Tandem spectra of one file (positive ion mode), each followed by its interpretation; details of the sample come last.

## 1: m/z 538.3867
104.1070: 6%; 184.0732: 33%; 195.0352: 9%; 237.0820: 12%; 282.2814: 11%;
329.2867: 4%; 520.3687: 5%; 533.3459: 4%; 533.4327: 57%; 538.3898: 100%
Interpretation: Lipid: LPC 19:0 (C27H56NO7P, [M+H]+). Retention time: 2.7 min.
Fragment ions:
104.1070: C5H14NO+
184.0732: C5H15NO4P+
538.3898: precursor

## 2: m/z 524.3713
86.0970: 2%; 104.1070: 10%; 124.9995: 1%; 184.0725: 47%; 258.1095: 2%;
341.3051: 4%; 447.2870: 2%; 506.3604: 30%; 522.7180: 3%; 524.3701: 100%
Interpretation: Fragments are those of a lysophosphatidylcholine. Mass fits LPC 18:0, C26H54NO7P, as [M+H]+. Retention time: 2.4 min.
Fragment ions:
86.0970: C5H12N+
104.1070: C5H14NO+
184.0725: C5H15NO4P+
258.1095: C8H21NO6P+
341.3051: C21H41O3+ (C5H14NO4P lost)
447.2870: C23H44O6P+ (C3H11NO lost)
506.3604: C26H53NO6P+ (H2O lost)
524.3701: precursor

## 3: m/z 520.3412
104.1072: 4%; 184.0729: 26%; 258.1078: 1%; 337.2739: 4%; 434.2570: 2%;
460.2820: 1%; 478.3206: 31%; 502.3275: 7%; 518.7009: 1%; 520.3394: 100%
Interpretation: [M+H]+ of LPC 18:2, C26H50NO7P (rule-based lipid annotation). Retention time: 1.4 min.
Fragment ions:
104.1072: C5H14NO+
184.0729: C5H15NO4P+
337.2739: C21H37O3+ (C5H14NO4P lost)
502.3275: C26H49NO6P+ (H2O lost)
520.3394: precursor

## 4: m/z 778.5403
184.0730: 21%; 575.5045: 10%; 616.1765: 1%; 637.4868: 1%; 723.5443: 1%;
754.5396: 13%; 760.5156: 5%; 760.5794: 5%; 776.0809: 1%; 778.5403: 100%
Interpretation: Lipid: PC 36:6 (C44H76NO8P, [M+H]+). Only the total of carbons and double bonds is known. Retention time: 5.3 min.
Fragment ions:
184.0730: C5H15NO4P+
575.5045: C37H67O4+
778.5403: precursor

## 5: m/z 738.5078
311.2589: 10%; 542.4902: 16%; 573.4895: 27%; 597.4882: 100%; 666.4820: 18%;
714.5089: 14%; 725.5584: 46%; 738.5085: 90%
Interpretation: Lipid: PE 36:5 (C41H72NO8P, [M+H]+). Retention time: 5.9 min.
Fragment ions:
311.2589: C19H35O3+
573.4895: C37H65O4+ (C4H8NO4P lost)
597.4882: C39H65O4+ (C2H8NO4P lost)
738.5085: precursor

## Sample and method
Source: Rattus norvegicus
Preparation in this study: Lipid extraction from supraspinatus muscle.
Run details: time: 30 days after surgery; setting: right shoulder; health: rotator cuff tear; material: supraspinatus muscle
Project: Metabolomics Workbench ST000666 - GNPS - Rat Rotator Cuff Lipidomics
